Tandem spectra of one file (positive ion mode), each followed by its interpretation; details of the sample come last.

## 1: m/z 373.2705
mz 60.045 abund 269 [C2H6NO+]; mz 67.055 abund 56 [C5H7+]; mz 81.071 abund 184 [C6H9+]; mz 84.082 abund 76 [C5H10N+]
mz 86.061 abund 138 [C4H8NO+]; mz 87.056 abund 66 [C3H7N2O+]; mz 99.081 abund 67 [C6H11O+]; mz 104.071 abund 511 [C4H10NO2+]
mz 107.087 abund 80 [C8H11+]; mz 109.102 abund 545 [C8H13+]; mz 125.098 abund 165; mz 142.160 abund 102 [C9H20N+]
mz 160.134 abund 319 [C8H18NO2+]; mz 196.134 abund 509 [C11H18NO2+ loss of C8H19NO3]; mz 211.145 abund 257 [C11H19N2O2+ loss of C8H18O3]; mz 213.158 abund 59
mz 214.148 abund 191; mz 229.156 abund 93 [C11H21N2O3+ loss of C8H16O2]; mz 255.172 abund 67 [C13H23N2O3+ loss of C6H14O2]; mz 337.250 abund 999 [C19H33N2O3+ loss of 2 H2O]
mz 338.254 abund 191; mz 355.260 abund 498 [C19H35N2O4+ loss of H2O]
C19H37N2O5+; most likely C19H36N2O5 as [M+H]+. No structure assigned. Likely class: Carboxylic acids and derivatives. Retention 458 s.

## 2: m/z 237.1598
mz 92.050 abund 278 [C6H6N+ loss of C7H15NO2]; mz 100.112 abund 717 [C6H14N+ loss of C7H7NO2]; mz 101.116 abund 66; mz 105.036 abund 42
mz 120.045 abund 999 [C7H6NO+ (piece *C(=O)c1ccc(N)cc1)]; mz 121.048 abund 40; mz 164.072 abund 315 [C9H10NO2+ (piece *CCOC(=O)c1ccc(N)cc1)]; mz 237.159 abund 61 [precursor]
Procaine, C13H20N2O2, [M+H]+, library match (level 2). SMILES CCN(CC)CCOC(=O)c1ccc(N)cc1. Belongs to Benzene and substituted derivatives. Retention 452 s.

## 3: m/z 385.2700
mz 60.045 abund 56 [C2H6NO+]; mz 93.071 abund 56 [C7H9+]; mz 95.086 abund 180 [C7H11+]; mz 100.075 abund 57
mz 109.102 abund 948 [C8H13+]; mz 110.106 abund 77; mz 121.102 abund 88 [C9H13+]; mz 136.975 abund 57
mz 137.097 abund 70 [C9H13O+]; mz 138.130 abund 83; mz 144.139 abund 999 [C8H18NO+]; mz 145.144 abund 79
mz 154.987 abund 54; mz 155.107 abund 58 [C9H15O2+]; mz 158.154 abund 187 [C9H20NO+]; mz 196.134 abund 187 [C11H18NO2+ loss of C9H19NO3]
mz 214.145 abund 251 [C11H20NO3+ loss of C9H17NO2]; mz 242.139 abund 426 [C12H20NO4+ loss of C8H17NO]; mz 243.142 abund 74; mz 349.252 abund 101 [C20H33N2O3+ loss of 2 H2O]
mz 367.260 abund 119 [C20H35N2O4+ loss of H2O]; mz 369.276 abund 67
Ion formula C20H37N2O5+; adduct and structure open. Likely class: Carboxylic acids and derivatives. Retention 454 s.

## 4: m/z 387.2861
mz 86.097 abund 258 [C5H12N+]; mz 87.055 abund 65 [C3H7N2O+]; mz 95.086 abund 53 [C7H11+]; mz 109.102 abund 356 [C8H13+]
mz 127.115 abund 56; mz 136.975 abund 96; mz 138.128 abund 184 [C9H16N+]; mz 144.140 abund 698 [C8H18NO+]
mz 145.141 abund 98; mz 155.119 abund 56 [C8H15N2O+]; mz 156.140 abund 59 [C9H18NO+]; mz 158.153 abund 107
mz 172.996 abund 60; mz 231.171 abund 290 [C11H23N2O3+ loss of C9H16O2]; mz 233.109 abund 80; mz 242.139 abund 54 [C12H20NO4+ loss of C8H19NO]
mz 243.169 abund 170; mz 266.983 abund 59; mz 351.265 abund 66 [C20H35N2O3+ loss of 2 H2O]; mz 369.275 abund 999 [C20H37N2O4+ loss of H2O]
mz 370.278 abund 150; mz 371.284 abund 55
C20H39N2O5+; most likely C20H38N2O5 as [M+H]+. No structure assigned. Retention 452 s.

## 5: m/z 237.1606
mz 72.081 abund 43 [C4H10N+ (piece *N(CC)CC)]; mz 92.050 abund 184 [C6H6N+ loss of C7H15NO2]; mz 93.053 abund 36; mz 100.112 abund 716 [C6H14N+ loss of C7H7NO2]
mz 120.045 abund 999 [C7H6NO+ (piece *C(=O)c1ccc(N)cc1)]; mz 164.070 abund 335
Level 2: Procaine | C13H20N2O2 | [M+H]+ | CCN(CC)CCOC(=O)c1ccc(N)cc1 Stereochemistry is not determined. Retention 451 s.

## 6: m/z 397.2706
mz 60.044 abund 74 [C2H6NO+]; mz 72.081 abund 41 [C4H10N+]; mz 81.071 abund 61 [C6H9+]; mz 82.066 abund 37
mz 83.088 abund 38; mz 100.076 abund 960 [C5H10NO+]; mz 109.102 abund 783 [C8H13+]; mz 110.105 abund 54
mz 117.103 abund 85 [C5H13N2O+]; mz 139.113 abund 200 [C9H15O+]; mz 156.139 abund 713 [C9H18NO+]; mz 157.145 abund 54
mz 196.134 abund 93 [C11H18NO2+]; mz 199.181 abund 999 [C11H23N2O+ loss of C10H14O4]; mz 200.184 abund 81; mz 214.145 abund 171 [C11H20NO3+ loss of C10H17NO2]
mz 224.129 abund 145 [C12H18NO3+ loss of C9H19NO2]; mz 225.162 abund 47 [C12H21N2O2+ loss of C9H16O3]; mz 242.140 abund 547 [C12H20NO4+ loss of C9H17NO]; mz 243.143 abund 61
mz 363.266 abund 72; mz 379.261 abund 79 [C21H35N2O4+ loss of H2O]
Ion formula C21H37N2O5+; adduct and structure open. Retention 449 s.

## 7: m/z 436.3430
mz 60.045 abund 14; mz 74.096 abund 16; mz 86.096 abund 20; mz 100.112 abund 87 [C6H14N+]
mz 107.086 abund 15; mz 126.129 abund 13; mz 128.144 abund 400 [C8H18N+]; mz 129.147 abund 34
mz 130.160 abund 292 [C8H20N+]; mz 131.164 abund 19; mz 142.160 abund 86 [C9H20N+]; mz 144.140 abund 26 [C8H18NO+]
mz 198.187 abund 19 [C12H24NO+]; mz 200.201 abund 338 [C12H26NO+]; mz 201.206 abund 27; mz 399.286 abund 12
mz 401.221 abund 23; mz 436.343 abund 999 [precursor]
Tentative composition C26H46NO4+. Retention 449 s.

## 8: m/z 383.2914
mz 60.045 abund 43 [C2H6NO+]; mz 84.080 abund 47 [C5H10N+]; mz 95.085 abund 100 [C7H11+]; mz 100.078 abund 35
mz 109.102 abund 636 [C8H13+]; mz 121.103 abund 51; mz 137.097 abund 49 [C9H13O+]; mz 144.139 abund 999 [C8H18NO+]
mz 155.108 abund 87 [C9H15O2+]; mz 158.154 abund 68 [C9H20NO+]; mz 196.134 abund 154 [C11H18NO2+ loss of C10H21NO2]; mz 214.145 abund 287 [C11H20NO3+ loss of C10H19NO]
mz 224.131 abund 41; mz 231.171 abund 44 [C11H23N2O3+ loss of C10H16O]; mz 233.106 abund 57; mz 242.140 abund 672 [C12H20NO4+ loss of C9H19N]
mz 365.284 abund 37; mz 367.263 abund 80 [C20H35N2O4+ loss of CH4]
Ion formula C21H39N2O4+; adduct and structure open. Likely class: Carboxylic acids and derivatives. Retention 453 s.

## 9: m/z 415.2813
mz 60.045 abund 60 [C2H6NO+]; mz 67.055 abund 75 [C5H7+]; mz 81.070 abund 166 [C6H9+]; mz 84.081 abund 112 [C5H10N+]
mz 87.054 abund 63; mz 95.088 abund 62; mz 97.041 abund 59 [C4H5N2O+]; mz 105.068 abund 59
mz 109.101 abund 75 [C8H13+]; mz 111.056 abund 181 [C5H7N2O+]; mz 123.118 abund 141 [C9H15+]; mz 148.098 abund 74 [C6H14NO3+]
mz 152.107 abund 79 [C9H14NO+]; mz 196.134 abund 98 [C11H18NO2+]; mz 210.149 abund 48 [C12H20NO2+]; mz 214.146 abund 111 [C14H18N2+•]
mz 257.151 abund 107 [C12H21N2O4+ loss of C9H18O2]; mz 381.275 abund 272; mz 397.270 abund 999 [C21H37N2O5+ loss of H2O]; mz 398.275 abund 140
mz 399.286 abund 187; mz 415.277 abund 59 [precursor]
Ion formula C21H39N2O6+; adduct and structure open. Retention 459 s.

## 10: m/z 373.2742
mz 55.053 abund 38; mz 79.054 abund 63 [C6H7+]; mz 81.070 abund 74 [C6H9+]; mz 91.055 abund 140 [C7H7+]
mz 93.070 abund 124 [C7H9+]; mz 105.069 abund 112; mz 107.087 abund 62; mz 117.071 abund 67
mz 119.087 abund 110 [C9H11+]; mz 121.102 abund 38; mz 135.116 abund 41; mz 145.101 abund 107 [C11H13+]
mz 157.063 abund 37; mz 157.103 abund 93; mz 159.116 abund 67; mz 171.118 abund 51 [C13H15+]
mz 197.131 abund 39; mz 213.168 abund 48; mz 245.157 abund 47; mz 355.263 abund 999 [C24H35O2+ loss of H2O]
mz 356.267 abund 138; mz 373.271 abund 54 [precursor]
Ion formula C24H37O3+; adduct and structure open. Likely class: Steroids and steroid derivatives. Retention 447 s.

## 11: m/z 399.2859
mz 60.045 abund 70 [C2H6NO+]; mz 72.082 abund 43 [C4H10N+]; mz 81.070 abund 43 [C6H9+]; mz 93.071 abund 81 [C7H9+]
mz 95.086 abund 62 [C7H11+]; mz 100.076 abund 999 [C5H10NO+]; mz 101.081 abund 53; mz 111.117 abund 100 [C8H15+]
mz 121.103 abund 55; mz 139.113 abund 282 [C9H15O+]; mz 144.139 abund 122 [C8H18NO+]; mz 156.139 abund 691 [C9H18NO+]
mz 157.143 abund 93; mz 158.155 abund 252 [C9H20NO+]; mz 198.150 abund 56 [C11H20NO2+]; mz 208.133 abund 57 [C12H18NO2+ loss of C9H21NO3]
mz 225.160 abund 94 [C12H21N2O2+ loss of C9H18O3]; mz 226.145 abund 161 [C12H20NO3+ loss of C9H19NO2]; mz 243.172 abund 52 [C12H23N2O3+ loss of C9H16O2]; mz 244.155 abund 118 [C12H22NO4+ loss of C9H17NO]
mz 363.266 abund 71 [C21H35N2O3+ loss of 2 H2O]; mz 381.275 abund 50 [C21H37N2O4+ loss of H2O]
Ion formula C21H39N2O5+; adduct and structure open. Retention 455 s.

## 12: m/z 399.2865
mz 60.045 abund 47 [C2H6NO+]; mz 69.071 abund 34; mz 72.081 abund 38; mz 93.070 abund 32
mz 95.086 abund 37; mz 100.076 abund 999 [C5H10NO+]; mz 101.080 abund 38; mz 111.117 abund 70 [C8H15+]
mz 121.102 abund 43 [C9H13+]; mz 139.113 abund 297 [C9H15O+]; mz 144.139 abund 69 [C8H18NO+]; mz 156.139 abund 752 [C9H18NO+]
mz 157.143 abund 73; mz 158.154 abund 221 [C9H20NO+]; mz 198.149 abund 58 [C11H20NO2+]; mz 208.132 abund 48
mz 225.160 abund 158 [C12H21N2O2+ loss of C9H18O3]; mz 226.145 abund 167 [C12H20NO3+ loss of C9H19NO2]; mz 243.170 abund 92; mz 244.155 abund 149 [C12H22NO4+ loss of C9H17NO]
mz 363.265 abund 56 [C21H35N2O3+ loss of 2 H2O]; mz 381.274 abund 76
Ion formula C21H39N2O5+; adduct and structure open. Retention 455 s.

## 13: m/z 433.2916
mz 60.045 abund 59 [C2H6NO+]; mz 81.070 abund 153 [C6H9+]; mz 87.056 abund 53 [C3H7N2O+]; mz 95.087 abund 38
mz 97.029 abund 47 [C5H5O2+]; mz 123.079 abund 33; mz 123.117 abund 288 [C9H15+]; mz 150.077 abund 324 [C5H12NO4+]
mz 152.108 abund 54 [C9H14NO+]; mz 200.166 abund 38; mz 206.139 abund 264 [C9H20NO4+]; mz 210.149 abund 482 [C12H20NO2+]
mz 211.152 abund 48; mz 227.175 abund 130 [C12H23N2O2+]; mz 228.160 abund 340 [C12H22NO3+]; mz 229.163 abund 41
mz 245.186 abund 43 [C12H25N2O3+ loss of C9H16O4]; mz 397.270 abund 880 [C21H37N2O5+ loss of 2 H2O]; mz 398.274 abund 166; mz 415.281 abund 999 [C21H39N2O6+ loss of H2O]
mz 416.285 abund 173; mz 433.291 abund 214 [precursor]
Ion formula C21H41N2O7+; adduct and structure open. Retention 457 s.

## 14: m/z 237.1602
mz 92.051 abund 215; mz 100.113 abund 729 [C6H14N+ loss of C7H7NO2]; mz 101.116 abund 52; mz 110.058 abund 48
mz 120.045 abund 999 [C7H6NO+ (piece *C(=O)c1ccc(N)cc1)]; mz 121.048 abund 59; mz 164.072 abund 314 [C9H10NO2+ (piece *CCOC(=O)c1ccc(N)cc1)]
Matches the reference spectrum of Procaine. Formula C13H20N2O2, ion [M+H]+, structure CCN(CC)CCOC(=O)c1ccc(N)cc1. Isomers are not excluded. Retention 450 s.

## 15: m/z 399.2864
mz 60.045 abund 50 [C2H6NO+]; mz 81.070 abund 48 [C6H9+]; mz 93.070 abund 41 [C7H9+]; mz 95.086 abund 46 [C7H11+]
mz 97.066 abund 41 [C6H9O+]; mz 100.076 abund 761 [C5H10NO+]; mz 101.080 abund 44; mz 111.117 abund 60 [C8H15+]
mz 121.103 abund 67 [C9H13+]; mz 139.113 abund 322 [C9H15O+]; mz 156.139 abund 625 [C9H18NO+]; mz 157.143 abund 70
mz 158.155 abund 999 [C9H20NO+]; mz 180.139 abund 41 [C11H18NO+]; mz 198.151 abund 58 [C11H20NO2+]; mz 208.136 abund 43
mz 225.160 abund 140 [C12H21N2O2+ loss of C9H18O3]; mz 226.145 abund 210 [C12H20NO3+ loss of C9H19NO2]; mz 243.170 abund 79; mz 244.154 abund 171 [C12H22NO4+ loss of C9H17NO]
mz 363.267 abund 53 [C21H35N2O3+ loss of 2 H2O]; mz 381.275 abund 52 [C21H37N2O4+ loss of H2O]
Ion formula C21H39N2O5+; adduct and structure open. Retention 456 s.

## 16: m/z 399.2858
mz 60.045 abund 79 [C2H6NO+]; mz 69.070 abund 50 [C5H9+]; mz 81.071 abund 62; mz 84.082 abund 61 [C5H10N+]
mz 93.070 abund 73 [C7H9+]; mz 95.086 abund 46 [C7H11+]; mz 100.076 abund 999 [C5H10NO+]; mz 101.081 abund 51
mz 109.102 abund 58 [C8H13+]; mz 111.117 abund 97 [C8H15+]; mz 121.102 abund 79 [C9H13+]; mz 139.112 abund 374 [C9H15O+]
mz 156.139 abund 820 [C9H18NO+]; mz 158.155 abund 320 [C9H20NO+]; mz 198.149 abund 84 [C11H20NO2+]; mz 225.161 abund 151 [C12H21N2O2+ loss of C9H18O3]
mz 226.145 abund 188 [C12H20NO3+ loss of C9H19NO2]; mz 243.171 abund 68 [C12H23N2O3+ loss of C9H16O2]; mz 244.153 abund 161; mz 363.266 abund 70 [C21H35N2O3+ loss of 2 H2O]
mz 365.281 abund 104; mz 381.276 abund 80 [C21H37N2O4+ loss of H2O]
Ion formula C21H39N2O5+; adduct and structure open. Retention 453 s.

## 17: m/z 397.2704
mz 81.071 abund 41 [C6H9+]; mz 82.066 abund 34; mz 100.076 abund 999 [C5H10NO+]; mz 101.079 abund 35
mz 109.102 abund 768 [C8H13+]; mz 110.105 abund 58; mz 111.118 abund 59 [C8H15+]; mz 137.096 abund 31
mz 139.113 abund 233 [C9H15O+]; mz 156.139 abund 739 [C9H18NO+]; mz 157.143 abund 42; mz 196.134 abund 79 [C11H18NO2+]
mz 214.144 abund 220 [C11H20NO3+ loss of C10H17NO2]; mz 224.128 abund 188 [C12H18NO3+ loss of C9H19NO2]; mz 225.161 abund 67 [C12H21N2O2+ loss of C9H16O3]; mz 242.139 abund 631 [C12H20NO4+ loss of C9H17NO]
mz 243.142 abund 51; mz 379.261 abund 121 [C21H35N2O4+ loss of H2O]
Ion formula C21H37N2O5+; adduct and structure open. Retention 447 s.

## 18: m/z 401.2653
mz 60.045 abund 112 [C2H6NO+]; mz 84.045 abund 112 [C4H6NO+]; mz 84.082 abund 999 [C5H10N+]; mz 87.055 abund 101 [C3H7N2O+]
mz 97.029 abund 107 [C5H5O2+]; mz 109.102 abund 497 [C8H13+]; mz 122.097 abund 234 [C8H12N+]; mz 132.067 abund 374 [C5H10NO3+]
mz 134.097 abund 206 [C9H12N+]; mz 152.107 abund 957 [C9H14NO+]; mz 153.109 abund 87; mz 170.119 abund 395 [C9H16NO2+]
mz 170.958 abund 144; mz 188.128 abund 244 [C9H18NO3+]; mz 196.134 abund 315 [C11H18NO2+]; mz 214.143 abund 217
mz 324.948 abund 107; mz 349.285 abund 177; mz 365.244 abund 278 [C20H33N2O4+ loss of 2 H2O]; mz 367.298 abund 250
mz 383.255 abund 490 [C20H35N2O5+ loss of H2O]; mz 384.256 abund 131
C20H37N2O6+; most likely C20H36N2O6 as [M+H]+. No structure assigned. Likely class: Carboxylic acids and derivatives. Retention 446 s.
Chance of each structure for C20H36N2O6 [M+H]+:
C=C(C)CC(NC(=O)C(CO)NC(=O)CCCCC(C)C)C(O)C1(CO)CO1 (in silico) 0.19
something else 0.81

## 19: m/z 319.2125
mz 55.055 abund 63 [C4H7+]; mz 69.069 abund 52 [C5H9+]; mz 83.050 abund 200 [C5H7O+]; mz 101.061 abund 579 [C5H9O2+]
mz 111.045 abund 290 [C6H7O2+]; mz 129.055 abund 999 [C6H9O3+ loss of C10H22O3]; mz 130.060 abund 48; mz 147.066 abund 879 [C6H11O4+ loss of C10H20O2]
mz 151.112 abund 36; mz 179.107 abund 38; mz 197.118 abund 166; mz 215.129 abund 855 [C11H19O4+ loss of C5H12O2]
mz 216.131 abund 91; mz 301.202 abund 357 [C16H29O5+ loss of H2O]; mz 302.208 abund 31
C16H31O6+; most likely C16H30O6 as [M+H]+. No structure assigned. Likely class: Fatty Acyls. Retention 450 s.
Chance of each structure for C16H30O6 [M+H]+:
bis(3-hydroxy-2,2-dimethylpropyl) hexanedioate, CC(C)(CO)COC(=O)CCCCC(=O)OCC(C)(C)CO 0.21
bis(5-hydroxypentyl) hexanedioate, O=C(CCCCC(=O)OCCCCCO)OCCCCCO 0.05
something else 0.74

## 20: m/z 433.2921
mz 60.045 abund 32; mz 81.070 abund 121 [C6H9+]; mz 87.056 abund 52 [C3H7N2O+]; mz 95.086 abund 37
mz 97.029 abund 42 [C5H5O2+]; mz 111.056 abund 37; mz 123.118 abund 306 [C9H15+]; mz 150.077 abund 268 [C5H12NO4+]
mz 152.107 abund 50 [C9H14NO+]; mz 206.140 abund 303 [C9H20NO4+]; mz 210.149 abund 506 [C12H20NO2+]; mz 211.153 abund 51
mz 227.176 abund 135 [C12H23N2O2+]; mz 228.160 abund 347 [C12H22NO3+]; mz 245.187 abund 52 [C12H25N2O3+ loss of C9H16O4]; mz 257.151 abund 41 [C12H21N2O4+ loss of C9H20O3]
mz 275.161 abund 37; mz 397.271 abund 887 [C21H37N2O5+ loss of 2 H2O]; mz 398.274 abund 191; mz 415.282 abund 999 [C21H39N2O6+ loss of H2O]
mz 416.284 abund 228; mz 433.292 abund 274 [precursor]
Ion formula C21H41N2O7+; adduct and structure open. Retention 458 s.

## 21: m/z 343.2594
mz 81.071 abund 186 [C6H9+]; mz 84.082 abund 137 [C5H10N+]; mz 87.055 abund 53 [C3H7N2O+]; mz 99.081 abund 122 [C6H11O+]
mz 102.092 abund 999 [C5H12NO+]; mz 123.118 abund 203 [C9H15+]; mz 140.145 abund 49; mz 153.104 abund 126 [C8H13N2O+ loss of C10H22O3]
mz 154.092 abund 44; mz 158.119 abund 50 [C8H16NO2+ loss of C10H19NO2]; mz 158.153 abund 46; mz 168.103 abund 215 [C9H14NO2+ loss of C9H21NO2]
mz 171.115 abund 46; mz 186.113 abund 90 [C9H16NO3+ loss of C9H19NO]; mz 209.167 abund 45 [C12H21N2O+ loss of C6H14O3]; mz 227.176 abund 44 [C12H23N2O2+ loss of C6H12O2]
mz 246.084 abund 52; mz 307.236 abund 333; mz 308.242 abund 70; mz 325.249 abund 118 [C18H33N2O3+ loss of H2O]
C18H35N2O4+; most likely C18H34N2O4 as [M+H]+. No structure assigned. Retention 459 s.

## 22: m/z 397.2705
mz 60.045 abund 42 [C2H6NO+]; mz 81.071 abund 37; mz 95.085 abund 50 [C7H11+]; mz 100.076 abund 999 [C5H10NO+]
mz 101.080 abund 31; mz 109.102 abund 791 [C8H13+]; mz 110.104 abund 39; mz 111.118 abund 45 [C8H15+]
mz 137.096 abund 42 [C9H13O+]; mz 139.112 abund 235 [C9H15O+]; mz 156.139 abund 733 [C9H18NO+]; mz 196.135 abund 54 [C11H18NO2+]
mz 214.145 abund 131 [C11H20NO3+ loss of C10H17NO2]; mz 224.128 abund 158 [C12H18NO3+ loss of C9H19NO2]; mz 225.159 abund 36; mz 242.139 abund 534 [C12H20NO4+ loss of C9H17NO]
mz 379.259 abund 78 [C21H35N2O4+ loss of H2O]
Ion formula C21H37N2O5+; adduct and structure open. Retention 446 s.

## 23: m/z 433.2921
mz 60.044 abund 48 [C2H6NO+]; mz 81.070 abund 138 [C6H9+]; mz 87.056 abund 58 [C3H7N2O+]; mz 95.086 abund 39
mz 97.029 abund 46 [C5H5O2+]; mz 111.056 abund 51 [C5H7N2O+]; mz 123.117 abund 203 [C9H15+]; mz 150.076 abund 318 [C5H12NO4+]
mz 152.107 abund 71 [C9H14NO+]; mz 200.164 abund 45 [C11H22NO2+]; mz 206.139 abund 267 [C9H20NO4+]; mz 210.149 abund 548 [C12H20NO2+]
mz 211.152 abund 44; mz 227.175 abund 151 [C12H23N2O2+]; mz 228.160 abund 409 [C12H22NO3+]; mz 245.186 abund 60 [C12H25N2O3+ loss of C9H16O4]
mz 397.270 abund 955 [C21H37N2O5+ loss of 2 H2O]; mz 398.273 abund 166; mz 399.281 abund 41; mz 415.281 abund 999 [C21H39N2O6+ loss of H2O]
mz 416.284 abund 218; mz 433.291 abund 265 [precursor]
Ion formula C21H41N2O7+; adduct and structure open. Retention 461 s.

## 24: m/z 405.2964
mz 67.057 abund 43; mz 86.097 abund 301 [C5H12N+]; mz 91.057 abund 59; mz 109.102 abund 242 [C8H13+]
mz 113.099 abund 44; mz 127.122 abund 119; mz 133.100 abund 44; mz 138.129 abund 255 [C9H16N+]
mz 139.116 abund 60; mz 152.945 abund 73; mz 155.120 abund 103; mz 156.139 abund 143 [C9H18NO+]
mz 172.089 abund 67; mz 173.131 abund 63; mz 174.151 abund 65; mz 192.160 abund 377 [C9H22NO3+]
mz 214.149 abund 64; mz 277.131 abund 154; mz 369.275 abund 999 [C20H37N2O4+ loss of 2 H2O]; mz 370.282 abund 117
mz 389.221 abund 791
C20H41N2O6+; most likely C20H40N2O6 as [M+H]+. No structure assigned. Likely class: Carboxylic acids and derivatives. Retention 454 s.
Chance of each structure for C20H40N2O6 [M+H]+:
CC(C)CCCCC(=O)NC(CO)C(=O)NC(CC(C)C)C(O)C(C)(O)CO 0.40
something else 0.60

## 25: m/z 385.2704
mz 67.055 abund 40; mz 81.070 abund 40; mz 84.081 abund 39; mz 91.054 abund 41 [C7H7+]
mz 95.086 abund 117 [C7H11+]; mz 100.077 abund 58 [C5H10NO+]; mz 109.102 abund 794 [C8H13+]; mz 121.102 abund 60 [C9H13+]
mz 127.113 abund 49 [C8H15O+]; mz 136.976 abund 56; mz 138.129 abund 42 [C9H16N+]; mz 144.139 abund 999 [C8H18NO+]
mz 145.142 abund 85; mz 155.109 abund 76; mz 158.154 abund 90 [C9H20NO+]; mz 196.134 abund 147 [C11H18NO2+ loss of C9H19NO3]
mz 214.145 abund 246 [C11H20NO3+ loss of C9H17NO2]; mz 231.171 abund 52 [C11H23N2O3+ loss of C9H14O2]; mz 242.139 abund 565 [C12H20NO4+ loss of C8H17NO]; mz 243.143 abund 38
mz 367.261 abund 92 [C20H35N2O4+ loss of H2O]; mz 369.275 abund 123
Ion formula C20H37N2O5+; adduct and structure open. Likely class: Carboxylic acids and derivatives. Retention 453 s.

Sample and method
Species: Streptomyces sp. BRA-346
Mass spectrometer: ESI-qQTOF Impact II
Study design: Streptomyces sp. BRA-346 was cultured in A1 medium with or without chemical elicitors to induce epoxyketone peptide production. Crude ethyl acetate extracts and 50% methanol C8 fractions were compared by UPLC-MS/MS and molecular networking.
Treatment: no elicitor (control)
Medium: A1 medium
Dataset: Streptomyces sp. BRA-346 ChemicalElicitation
